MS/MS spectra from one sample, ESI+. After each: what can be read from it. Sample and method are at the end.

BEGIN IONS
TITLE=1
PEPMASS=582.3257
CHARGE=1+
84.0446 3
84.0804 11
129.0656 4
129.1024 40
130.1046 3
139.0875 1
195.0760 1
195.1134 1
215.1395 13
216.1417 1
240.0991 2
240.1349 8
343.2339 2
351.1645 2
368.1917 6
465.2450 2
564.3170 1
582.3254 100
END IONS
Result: Ion C26H44N7O8+, likely [M+H]+ of C26H43N7O8; structure open. Likely class: Polypeptides. Retention time: 0.7 min.
Peaks: 84.0446 C4H6NO+ | 84.0804 C5H10N+ | 129.0656 C5H9N2O2+ | 129.1024 C6H13N2O+ | 215.1395 C10H19N2O3+ | 343.2339 C16H31N4O4+ | 351.1645 C16H23N4O5+ | 368.1917 C16H26N5O5+ | 582.3254 C26H44N7O8+ (precursor)

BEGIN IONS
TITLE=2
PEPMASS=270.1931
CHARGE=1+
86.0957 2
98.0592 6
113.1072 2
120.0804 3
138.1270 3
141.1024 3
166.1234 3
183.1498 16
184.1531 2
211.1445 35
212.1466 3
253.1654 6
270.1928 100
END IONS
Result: Ion C12H24N5O2+, likely [M+H]+ of C12H23N5O2; structure open. Likely class: Carboxylic acids and derivatives. Retention time: 0.7 min.
Peaks: 86.0957 C5H12N+ | 98.0592 C5H8NO+ | 113.1072 C6H13N2+ | 138.1270 C9H16N+ | 141.1024 C7H13N2O+ | 166.1234 C10H16NO+ | 183.1498 C10H19N2O+ (loss of C2H5N3O) | 211.1445 C11H19N2O2+ (loss of CH5N3) | 253.1654 C12H21N4O2+ (loss of NH3) | 270.1928 C12H24N5O2+ (precursor)
Possible structures for C12H23N5O2 [M+H]+ (probability): cyclo(L-Leu-Arg), CC(C)CC1NC(=O)C(CCCNC(=N)N)NC1=O 0.44 | CCC(C)C1NC(=O)C(CCCNC(=N)N)NC1=O (in silico) 0.07 | other 0.49

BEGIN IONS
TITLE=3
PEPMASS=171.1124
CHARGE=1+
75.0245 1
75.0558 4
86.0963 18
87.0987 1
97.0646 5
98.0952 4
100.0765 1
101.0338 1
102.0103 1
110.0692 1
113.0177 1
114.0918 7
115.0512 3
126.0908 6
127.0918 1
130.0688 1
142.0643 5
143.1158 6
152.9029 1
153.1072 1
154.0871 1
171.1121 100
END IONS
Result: Ion C8H15N2O2+, likely [M+H]+ of C8H14N2O2; structure open. Likely class: Carboxylic acids and derivatives. Retention time: 0.9 min.
Peaks: 75.0558 C2H7N2O+ (loss of C6H8O) | 86.0963 C5H12N+ (loss of C3H3NO2) | 97.0646 C6H9O+ (loss of C2H6N2O) | 98.0952 C6H12N+ (loss of C2H3NO2) | 100.0765 C5H10NO+ (loss of C3H5NO) | 101.0338 C3H5N2O2+ (loss of C5H10) | 114.0918 C6H12NO+ (loss of C2H3NO) | 126.0908 C7H12NO+ (loss of CH3NO) | 171.1121 C8H15N2O2+ (precursor)
Possible structures for C8H14N2O2 [M+H]+ (probability): CCC(C)C1NC(=O)CNC1=O 0.23 | 3-(2-methylpropyl)piperazine-2,5-dione, CC(C)CC1NC(=O)CNC1=O 0.18 | 3,3-diethylpiperazine-2,5-dione, CCC1(CC)NC(=O)CNC1=O 0.08 | 3-butylpiperazine-2,5-dione, CCCCC1NC(=O)CNC1=O 0.05 | other 0.46

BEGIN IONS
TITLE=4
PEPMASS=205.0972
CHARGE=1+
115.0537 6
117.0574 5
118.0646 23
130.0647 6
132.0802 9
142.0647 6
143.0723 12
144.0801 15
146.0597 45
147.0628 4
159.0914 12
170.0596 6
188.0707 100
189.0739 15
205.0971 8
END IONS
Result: Neutral formula C11H12N2O2 ([M+H]+); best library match Tryptophan, SMILES c1(CC(N)C(=O)O)c[nH]c2ccccc12. Ambiguous: O=C(O)CNCc1c[nH]c2ccccc12 fits too. Belongs to Organoheterocyclic compounds / Indoles and derivatives. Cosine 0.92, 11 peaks. Retention time: 0.8 min.
Peaks: 115.0537 C9H7+ (loss of C2H6N2O2) | 118.0646 C8H8N+ (loss of C3H5NO2) | 130.0647 C9H8N+ (loss of C2H5NO2) | 132.0802 C9H10N+ (loss of C2H3NO2) | 142.0647 C10H8N+ (loss of CH5NO2) | 143.0723 C10H9N+• | 144.0801 C10H10N+ (loss of CH3NO2) | 146.0597 C9H8NO+ (loss of C2H5NO) | 159.0914 C10H11N2+ (loss of CH2O2) | 170.0596 C11H8NO+ (loss of H2O + NH3) | 188.0707 C11H10NO2+ (loss of NH3) | 205.0971 C11H13N2O2+ (precursor)

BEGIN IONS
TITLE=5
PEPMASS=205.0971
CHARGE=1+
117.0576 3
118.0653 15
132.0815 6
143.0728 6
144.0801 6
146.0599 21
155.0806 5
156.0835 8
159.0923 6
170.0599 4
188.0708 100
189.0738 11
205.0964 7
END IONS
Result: Level 2: Tryptophan | C11H12N2O2 | [M+H]+ | NC(Cc1c[nH]c2ccccc12)C(=O)O The spectrum does not separate it from O=C(O)CNCc1c[nH]c2ccccc12. Class: Indoles and derivatives. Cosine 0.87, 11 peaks. Retention time: 1.0 min.
Peaks: 118.0653 C8H8N+ (loss of C3H5NO2) | 132.0815 C9H10N+ (loss of C2H3NO2) | 144.0801 C10H10N+ (loss of CH3NO2) | 146.0599 C9H8NO+ (loss of C2H5NO) | 159.0923 C10H11N2+ (loss of CH2O2) | 170.0599 C11H8NO+ (loss of H2O + NH3) | 188.0708 C11H10NO2+ (loss of NH3) | 205.0964 C11H13N2O2+ (precursor)

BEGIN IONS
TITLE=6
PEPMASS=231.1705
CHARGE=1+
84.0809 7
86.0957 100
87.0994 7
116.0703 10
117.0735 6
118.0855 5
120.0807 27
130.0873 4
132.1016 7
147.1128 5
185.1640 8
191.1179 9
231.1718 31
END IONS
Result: Composition C11H23N2O3+; not identified further. Likely class: Carboxylic acids and derivatives. Retention time: 0.7 min.
Peaks: 84.0809 C5H10N+ | 86.0957 C5H12N+ | 116.0703 C5H10NO2+ | 118.0855 C5H12NO2+ | 132.1016 C6H14NO2+ (loss of C5H9NO) | 147.1128 C6H15N2O2+ (loss of C5H8O) | 185.1640 C10H21N2O+ (loss of CH2O2) | 231.1718 C11H23N2O3+ (precursor)

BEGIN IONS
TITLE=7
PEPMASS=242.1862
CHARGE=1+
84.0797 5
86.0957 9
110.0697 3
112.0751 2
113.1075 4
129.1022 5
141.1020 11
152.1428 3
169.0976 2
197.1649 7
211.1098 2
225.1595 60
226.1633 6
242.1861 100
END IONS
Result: Ion C12H24N3O2+, likely [M+H]+ of C12H23N3O2; structure open. Retention time: 0.6 min.
Peaks: 84.0797 C5H10N+ | 86.0957 C5H12N+ | 110.0697 C5H8N3+ | 113.1075 C6H13N2+ | 129.1022 C6H13N2O+ | 141.1020 C7H13N2O+ | 152.1428 C10H18N+ (loss of C2H6N2O2) | 197.1649 C11H21N2O+ (loss of CH3NO) | 225.1595 C12H21N2O2+ (loss of NH3) | 242.1861 C12H24N3O2+ (precursor)
Possible structures for C12H23N3O2 [M+H]+ (probability): 3-(4-aminobutyl)-6-(2-methylpropyl)piperazine-2,5-dione, CC(C)CC1NC(=O)C(CCCCN)NC1=O 0.40 | 3-(4-aminobutyl)-6-[(2S)-butan-2-yl]piperazine-2,5-dione, CCC(C)C1NC(=O)C(CCCCN)NC1=O (in silico) 0.10 | other 0.50

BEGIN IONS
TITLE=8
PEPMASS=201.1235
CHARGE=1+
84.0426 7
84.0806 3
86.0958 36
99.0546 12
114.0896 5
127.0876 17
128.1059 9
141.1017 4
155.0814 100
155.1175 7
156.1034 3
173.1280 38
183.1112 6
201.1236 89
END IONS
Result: Ion C9H17N2O3+, likely [M+H]+ of C9H16N2O3; structure open. Likely class: Carboxylic acids and derivatives. Retention time: 0.9 min.
Peaks: 86.0958 C5H12N+ | 99.0546 C4H7N2O+ | 128.1059 C7H14NO+ (loss of C2H3NO2) | 155.0814 C7H11N2O2+ (loss of C2H6O) | 155.1175 C8H15N2O+ (loss of CH2O2) | 173.1280 C8H17N2O2+ (loss of CO) | 183.1112 C9H15N2O2+ (loss of H2O) | 201.1236 C9H17N2O3+ (precursor)
Possible structures for C9H16N2O3 [M+H]+ (probability): CC(C)CC1N=C(O)C(CO)N=C1O 0.32 | Cyclo-(Ile-Ser), CCC(C)C1NC(=O)C(CO)NC1=O 0.15 | 1,3-diethyl-6-(hydroxymethyl)piperazine-2,5-dione, CCC1NC(=O)C(CO)N(CC)C1=O 0.06 | other 0.47

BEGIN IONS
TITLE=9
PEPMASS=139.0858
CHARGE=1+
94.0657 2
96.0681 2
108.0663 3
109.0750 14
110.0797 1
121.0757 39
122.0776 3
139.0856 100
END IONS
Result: Ion C7H11N2O+, likely [M+H]+ of C7H10N2O; structure open. Retention time: 0.8 min.
Peaks: 94.0657 C6H8N+ (loss of CH3NO) | 109.0750 C6H9N2+ (loss of CH2O) | 121.0757 C7H9N2+ (loss of H2O) | 139.0856 C7H11N2O+ (precursor)
Possible structures for C7H10N2O [M+H]+ (probability): 2-(3-methylpyrazin-2-yl)ethanol, Cc1nccnc1CCO 0.30 | 2-(6-methylpyrazin-2-yl)ethanol, Cc1cncc(CCO)n1 0.21 | 2-(5-methylpyrazin-2-yl)ethanol, Cc1cnc(CCO)cn1 0.05 | 3-(2-methyl-1H-imidazol-5-yl)prop-2-en-1-ol, Cc1ncc(C=CCO)[nH]1 0.03 | other 0.41

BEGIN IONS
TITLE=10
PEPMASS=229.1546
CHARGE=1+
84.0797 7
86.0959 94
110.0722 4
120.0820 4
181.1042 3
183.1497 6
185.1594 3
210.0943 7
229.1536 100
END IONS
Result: Ion C11H21N2O3+, likely [M+H]+ of C11H20N2O3; structure open. Likely class: Carboxylic acids and derivatives. Retention time: 0.6 min.
Peaks: 84.0797 C5H10N+ | 86.0959 C5H12N+ | 183.1497 C10H19N2O+ (loss of CH2O2) | 229.1536 C11H21N2O3+ (precursor)

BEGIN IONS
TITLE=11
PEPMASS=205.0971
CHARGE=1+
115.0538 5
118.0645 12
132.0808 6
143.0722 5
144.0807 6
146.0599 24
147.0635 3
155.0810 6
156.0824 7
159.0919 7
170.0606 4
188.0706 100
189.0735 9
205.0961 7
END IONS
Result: Level 2: Tryptophan | C11H12N2O2 | [M+H]+ | NC(Cc1c[nH]c2ccccc12)C(=O)O Alternative with the same formula: O=C(O)CNCc1c[nH]c2ccccc12. Compound class: Organoheterocyclic compounds / Indoles and derivatives. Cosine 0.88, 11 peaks. Retention time: 0.9 min.
Peaks: 115.0538 C9H7+ (loss of C2H6N2O2) | 118.0645 C8H8N+ (loss of C3H5NO2) | 132.0808 C9H10N+ (loss of C2H3NO2) | 144.0807 C10H10N+ (loss of CH3NO2) | 146.0599 C9H8NO+ (loss of C2H5NO) | 159.0919 C10H11N2+ (loss of CH2O2) | 170.0606 C11H8NO+ (loss of H2O + NH3) | 188.0706 C11H10NO2+ (loss of NH3) | 205.0961 C11H13N2O2+ (precursor)

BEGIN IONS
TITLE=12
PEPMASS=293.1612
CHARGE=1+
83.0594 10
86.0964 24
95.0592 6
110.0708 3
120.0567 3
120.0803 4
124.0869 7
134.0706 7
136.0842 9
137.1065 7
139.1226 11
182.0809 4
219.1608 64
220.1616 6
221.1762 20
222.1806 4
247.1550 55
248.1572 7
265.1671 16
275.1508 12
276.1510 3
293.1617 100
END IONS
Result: Composition C14H21N4O3+; not identified further. Likely class: Carboxylic acids and derivatives. Retention time: 0.9 min.
Peaks: 83.0594 C4H7N2+ | 86.0964 C5H12N+ | 95.0592 C5H7N2+ | 110.0708 C5H8N3+ | 124.0869 C6H10N3+ | 134.0706 C7H8N3+ | 137.1065 C8H13N2+ | 139.1226 C8H15N2+ | 182.0809 C9H12NO3+ | 219.1608 C12H19N4+ (loss of C2H2O3) | 221.1762 C12H21N4+ (loss of C2O3) | 247.1550 C13H19N4O+ (loss of CH2O2) | 265.1671 C13H21N4O2+ (loss of CO) | 275.1508 C14H19N4O2+ (loss of H2O) | 293.1617 C14H21N4O3+ (precursor)
Possible structures for C14H20N4O3 [M+H]+ (probability): CC(C)CC1NC=CN(C(Cc2cnc[nH]2)C(=O)O)C1=O (in silico) 0.10 | other 0.90

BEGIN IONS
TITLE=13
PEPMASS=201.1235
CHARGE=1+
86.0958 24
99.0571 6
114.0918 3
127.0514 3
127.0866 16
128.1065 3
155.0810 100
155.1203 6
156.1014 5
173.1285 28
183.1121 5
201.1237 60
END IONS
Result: Ion C9H17N2O3+, likely [M+H]+ of C9H16N2O3; structure open. Likely class: Carboxylic acids and derivatives. Retention time: 1.0 min.
Peaks: 86.0958 C5H12N+ | 127.0866 C6H11N2O+ (loss of C3H6O2) | 155.0810 C7H11N2O2+ (loss of C2H6O) | 156.1014 C8H14NO2+ (loss of CH3NO) | 173.1285 C8H17N2O2+ (loss of CO) | 183.1121 C9H15N2O2+ (loss of H2O) | 201.1237 C9H17N2O3+ (precursor)
Possible structures for C9H16N2O3 [M+H]+ (probability): CC(C)CC1N=C(O)C(CO)N=C1O 0.32 | Cyclo-(Ile-Ser), CCC(C)C1NC(=O)C(CO)NC1=O 0.15 | 1,3-diethyl-6-(hydroxymethyl)piperazine-2,5-dione, CCC1NC(=O)C(CO)N(CC)C1=O 0.06 | other 0.47

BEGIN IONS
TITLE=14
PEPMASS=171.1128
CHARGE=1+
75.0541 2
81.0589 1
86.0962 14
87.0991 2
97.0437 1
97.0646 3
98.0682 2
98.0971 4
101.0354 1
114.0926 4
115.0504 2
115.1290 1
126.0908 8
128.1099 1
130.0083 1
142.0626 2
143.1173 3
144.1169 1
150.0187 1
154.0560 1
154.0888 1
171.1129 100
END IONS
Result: Ion C8H15N2O2+, likely [M+H]+ of C8H14N2O2; structure open. Likely class: Carboxylic acids and derivatives. Retention time: 0.9 min.
Peaks: 75.0541 C2H7N2O+ (loss of C6H8O) | 86.0962 C5H12N+ (loss of C3H3NO2) | 97.0646 C6H9O+ (loss of C2H6N2O) | 98.0971 C6H12N+ (loss of C2H3NO2) | 101.0354 C3H5N2O2+ (loss of C5H10) | 115.0504 C4H7N2O2+ (loss of C4H8) | 126.0908 C7H12NO+ (loss of CH3NO) | 143.1173 C7H15N2O+ (loss of CO) | 171.1129 C8H15N2O2+ (precursor)
Possible structures for C8H14N2O2 [M+H]+ (probability): CCC(C)C1NC(=O)CNC1=O 0.23 | 3-(2-methylpropyl)piperazine-2,5-dione, CC(C)CC1NC(=O)CNC1=O 0.18 | 3,3-diethylpiperazine-2,5-dione, CCC1(CC)NC(=O)CNC1=O 0.08 | 3-butylpiperazine-2,5-dione, CCCCC1NC(=O)CNC1=O 0.05 | other 0.46

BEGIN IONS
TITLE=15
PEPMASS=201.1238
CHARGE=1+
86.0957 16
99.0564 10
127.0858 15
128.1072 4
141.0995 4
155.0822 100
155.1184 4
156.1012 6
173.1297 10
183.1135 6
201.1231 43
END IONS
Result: Ion C9H17N2O3+, likely [M+H]+ of C9H16N2O3; structure open. Likely class: Carboxylic acids and derivatives. Retention time: 1.0 min.
Peaks: 86.0957 C5H12N+ | 127.0858 C6H11N2O+ (loss of C3H6O2) | 155.0822 C7H11N2O2+ (loss of C2H6O) | 156.1012 C8H14NO2+ (loss of CH3NO) | 183.1135 C9H15N2O2+ (loss of H2O) | 201.1231 C9H17N2O3+ (precursor)
Possible structures for C9H16N2O3 [M+H]+ (probability): CC(C)CC1N=C(O)C(CO)N=C1O 0.32 | Cyclo-(Ile-Ser), CCC(C)C1NC(=O)C(CO)NC1=O 0.15 | 1,3-diethyl-6-(hydroxymethyl)piperazine-2,5-dione, CCC1NC(=O)C(CO)N(CC)C1=O 0.06 | other 0.47

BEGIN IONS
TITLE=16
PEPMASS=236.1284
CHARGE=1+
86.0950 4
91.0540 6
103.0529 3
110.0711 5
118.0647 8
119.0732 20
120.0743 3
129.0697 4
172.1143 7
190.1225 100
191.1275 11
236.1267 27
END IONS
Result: Ion C13H18NO3+, likely [M+H]+ of C13H17NO3; structure open. Retention time: 1.0 min.
Peaks: 91.0540 C7H7+ | 118.0647 C8H8N+ | 119.0732 C8H9N+• | 190.1225 C12H16NO+ (loss of CH2O2) | 236.1267 C13H18NO3+ (precursor)
Possible structures for C13H17NO3 [M+H]+ (probability): CC(=O)C(C)NC(Cc1ccccc1)C(=O)O (in silico) 0.11 | other 0.89

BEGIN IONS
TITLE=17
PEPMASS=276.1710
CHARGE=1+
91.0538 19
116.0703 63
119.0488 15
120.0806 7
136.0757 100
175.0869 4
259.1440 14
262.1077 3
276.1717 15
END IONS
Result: Ion C15H22N3O2+, likely [M+H]+ of C15H21N3O2; structure open. Likely class: Carboxylic acids and derivatives. Retention time: 0.6 min.
Peaks: 91.0538 C7H7+ | 116.0703 C5H10NO2+ | 119.0488 C8H7O+ | 136.0757 C8H10NO+ | 175.0869 C10H11N2O+ | 259.1440 C15H19N2O2+ (loss of NH3) | 276.1717 C15H22N3O2+ (precursor)
Possible structures for C15H21N3O2 [M+H]+ (probability): 3-(4-aminobutyl)-6-benzylpiperazine-2,5-dione, NCCCCC1NC(=O)C(Cc2ccccc2)NC1=O 0.22 | CC(C)C1(C)N=C(C(N)Cc2ccc(O)cc2)NC1=O 0.06 | other 0.72

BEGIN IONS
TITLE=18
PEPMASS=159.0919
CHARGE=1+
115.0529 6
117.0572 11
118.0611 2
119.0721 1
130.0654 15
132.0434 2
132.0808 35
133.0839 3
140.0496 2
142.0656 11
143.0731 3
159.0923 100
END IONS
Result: Ion C10H11N2+, likely [M+H]+ of C10H10N2; structure open. Likely class: Indoles and derivatives. Retention time: 0.8 min.
Peaks: 115.0529 C9H7+ (loss of CH4N2) | 117.0572 C8H7N+• | 130.0654 C9H8N+ (loss of CH3N) | 132.0808 C9H10N+ (loss of HCN) | 142.0656 C10H8N+ (loss of NH3) | 159.0923 C10H11N2+ (precursor)
Possible structures for C10H10N2 [M+H]+ (probability): 1,2,3,4-tetrahydropyrrolo[2,3-b]indole, c1ccc2c3c([nH]c2c1)NCC3 0.39 | 3-(aziridin-2-yl)-1H-indole, c1ccc2c(C3CN3)c[nH]c2c1 0.10 | 2-(1H-indol-3-yl)ethanimine, N=CCc1c[nH]c2ccccc12 0.06 | other 0.45

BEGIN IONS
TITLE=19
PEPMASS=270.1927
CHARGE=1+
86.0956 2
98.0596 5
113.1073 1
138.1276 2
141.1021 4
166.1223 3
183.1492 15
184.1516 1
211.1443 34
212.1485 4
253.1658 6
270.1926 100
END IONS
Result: Ion C12H24N5O2+, likely [M+H]+ of C12H23N5O2; structure open. Likely class: Carboxylic acids and derivatives. Retention time: 0.7 min.
Peaks: 86.0956 C5H12N+ | 98.0596 C5H8NO+ | 113.1073 C6H13N2+ | 138.1276 C9H16N+ | 141.1021 C7H13N2O+ | 166.1223 C10H16NO+ | 183.1492 C10H19N2O+ (loss of C2H5N3O) | 211.1443 C11H19N2O2+ (loss of CH5N3) | 253.1658 C12H21N4O2+ (loss of NH3) | 270.1926 C12H24N5O2+ (precursor)
Possible structures for C12H23N5O2 [M+H]+ (probability): cyclo(L-Leu-Arg), CC(C)CC1NC(=O)C(CCCNC(=N)N)NC1=O 0.44 | CCC(C)C1NC(=O)C(CCCNC(=N)N)NC1=O (in silico) 0.07 | other 0.49

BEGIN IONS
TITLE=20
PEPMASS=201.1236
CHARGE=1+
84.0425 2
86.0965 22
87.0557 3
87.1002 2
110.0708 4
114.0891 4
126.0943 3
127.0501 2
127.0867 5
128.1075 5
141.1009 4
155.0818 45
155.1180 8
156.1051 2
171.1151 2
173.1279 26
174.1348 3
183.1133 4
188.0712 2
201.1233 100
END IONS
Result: Ion C9H17N2O3+, likely [M+H]+ of C9H16N2O3; structure open. Likely class: Carboxylic acids and derivatives. Retention time: 0.9 min.
Peaks: 86.0965 C5H12N+ | 87.0557 C3H7N2O+ | 127.0867 C6H11N2O+ (loss of C3H6O2) | 128.1075 C7H14NO+ (loss of C2H3NO2) | 141.1009 C7H13N2O+ (loss of C2H4O2) | 155.0818 C7H11N2O2+ (loss of C2H6O) | 155.1180 C8H15N2O+ (loss of CH2O2) | 173.1279 C8H17N2O2+ (loss of CO) | 183.1133 C9H15N2O2+ (loss of H2O) | 201.1233 C9H17N2O3+ (precursor)
Possible structures for C9H16N2O3 [M+H]+ (probability): CC(C)CC1N=C(O)C(CO)N=C1O 0.32 | Cyclo-(Ile-Ser), CCC(C)C1NC(=O)C(CO)NC1=O 0.15 | 1,3-diethyl-6-(hydroxymethyl)piperazine-2,5-dione, CCC1NC(=O)C(CO)N(CC)C1=O 0.06 | other 0.47

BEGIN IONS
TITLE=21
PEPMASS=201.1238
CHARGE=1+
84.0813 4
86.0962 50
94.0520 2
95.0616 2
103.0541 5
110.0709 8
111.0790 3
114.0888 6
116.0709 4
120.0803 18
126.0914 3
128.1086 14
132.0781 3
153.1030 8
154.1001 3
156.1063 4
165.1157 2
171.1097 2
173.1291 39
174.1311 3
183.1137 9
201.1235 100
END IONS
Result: Ion C9H17N2O3+, likely [M+H]+ of C9H16N2O3; structure open. Likely class: Carboxylic acids and derivatives. Retention time: 0.6 min.
Peaks: 84.0813 C5H10N+ | 86.0962 C5H12N+ | 103.0541 C8H7+ (loss of CH10N2O3) | 111.0790 C7H11O+ (loss of C2H6N2O2) | 116.0709 C5H10NO2+ (loss of C4H7NO) | 126.0914 C7H12NO+ (loss of C2H5NO2) | 153.1030 C8H13N2O+ (loss of CH4O2) | 173.1291 C8H17N2O2+ (loss of CO) | 183.1137 C9H15N2O2+ (loss of H2O) | 201.1235 C9H17N2O3+ (precursor)
Possible structures for C9H16N2O3 [M+H]+ (probability): CC(C)CC1N=C(O)C(CO)N=C1O 0.30 | Cyclo-(Ile-Ser), CCC(C)C1NC(=O)C(CO)NC1=O 0.26 | other 0.44

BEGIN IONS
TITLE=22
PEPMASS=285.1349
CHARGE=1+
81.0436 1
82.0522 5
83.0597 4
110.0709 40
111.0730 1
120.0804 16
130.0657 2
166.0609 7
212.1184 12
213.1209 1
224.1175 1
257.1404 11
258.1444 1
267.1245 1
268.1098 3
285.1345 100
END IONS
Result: Composition C15H17N4O2+; not identified further. Likely class: Carboxylic acids and derivatives. Retention time: 0.7 min.
Peaks: 83.0597 C4H7N2+ | 110.0709 C5H8N3+ | 130.0657 C9H8N+ | 166.0609 C7H8N3O2+ | 212.1184 C13H14N3+ (loss of C2H3NO2) | 257.1404 C14H17N4O+ (loss of CO) | 285.1345 C15H17N4O2+ (precursor)
Possible structures (probability): CYCLO(-HIS-PHE), O=C1NC(Cc2cnc[nH]2)C(=O)NC1Cc1ccccc1 as [M+H]+ 0.49 | Phe-his, NC(Cc1ccccc1)C(=O)NC(Cc1cnc[nH]1)C(=O)O as [M+H-H2O]+ 0.14 | other 0.37

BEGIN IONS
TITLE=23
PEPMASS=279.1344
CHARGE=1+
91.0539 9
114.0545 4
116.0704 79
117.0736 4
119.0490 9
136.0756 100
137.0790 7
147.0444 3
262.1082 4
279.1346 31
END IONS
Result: [M+H]+ of tyrosyl-proline (C14H18N2O4); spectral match. OC(=O)C1CCCN1C(=O)C(N)Cc1ccc(O)cc1. Compound class: Organic acids and derivatives / Carboxylic acids and derivatives. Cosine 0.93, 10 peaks. Retention time: 0.6 min.
Peaks: 91.0539 C7H7+ benzyl/tropylium | 114.0545 C5H8NO2+ | 116.0704 C5H10NO2+ | 119.0490 C8H7O+ | 136.0756 C8H10NO+ tyrosine immonium | 147.0444 C9H7O2+ | 262.1082 C14H16NO4+ (loss of NH3) | 279.1346 C14H19N2O4+ (precursor)

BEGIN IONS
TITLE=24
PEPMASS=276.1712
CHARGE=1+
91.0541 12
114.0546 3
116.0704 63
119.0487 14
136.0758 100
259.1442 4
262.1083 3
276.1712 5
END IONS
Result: Ion C15H22N3O2+, likely [M+H]+ of C15H21N3O2; structure open. Likely class: Carboxylic acids and derivatives. Retention time: 0.6 min.
Peaks: 91.0541 C7H7+ | 116.0704 C5H10NO2+ | 119.0487 C8H7O+ | 136.0758 C8H10NO+ | 259.1442 C15H19N2O2+ (loss of NH3) | 276.1712 C15H22N3O2+ (precursor)
Possible structures for C15H21N3O2 [M+H]+ (probability): 3-(4-aminobutyl)-6-benzylpiperazine-2,5-dione, NCCCCC1NC(=O)C(Cc2ccccc2)NC1=O 0.22 | CC(C)C1(C)N=C(C(N)Cc2ccc(O)cc2)NC1=O 0.06 | other 0.72

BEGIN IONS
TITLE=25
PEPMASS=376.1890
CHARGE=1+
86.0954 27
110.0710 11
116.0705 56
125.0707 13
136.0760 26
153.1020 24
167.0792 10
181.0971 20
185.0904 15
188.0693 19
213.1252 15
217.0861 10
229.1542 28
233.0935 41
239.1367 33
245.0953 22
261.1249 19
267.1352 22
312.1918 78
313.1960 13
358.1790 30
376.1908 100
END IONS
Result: Ion C16H30N3O5S+, likely [M+H]+ of C16H29N3O5S; structure open. Retention time: 0.9 min.
Peaks: 86.0954 C5H12N+ | 110.0710 C5H8N3+ | 116.0705 C5H10NO2+ | 125.0707 C6H9N2O+ | 136.0760 C8H10NO+ | 153.1020 C8H13N2O+ | 181.0971 C9H13N2O2+ | 185.0904 C8H13N2O3+ | 188.0693 C11H10NO2+ | 217.0861 C13H13O3+ | 229.1542 C11H21N2O3+ | 233.0935 C9H17N2O3S+ | 239.1367 C12H19N2O3+ | 245.0953 C10H17N2O3S+ | 261.1249 C11H21N2O3S+ | 358.1790 C16H28N3O4S+ (loss of H2O) | 376.1908 C16H30N3O5S+ (precursor)

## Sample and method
Organism listed for the study: Homo sapiens
Instrument: maXis
Setting: anaerobic
Method: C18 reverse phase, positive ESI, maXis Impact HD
Extract: SPE, 100% methanol elution
Medium: tryptic soy broth
Strain: Bacteroides dorei CL02T12C06
Material: culture supernatant
Dataset: HMP cultures full set
MassIVE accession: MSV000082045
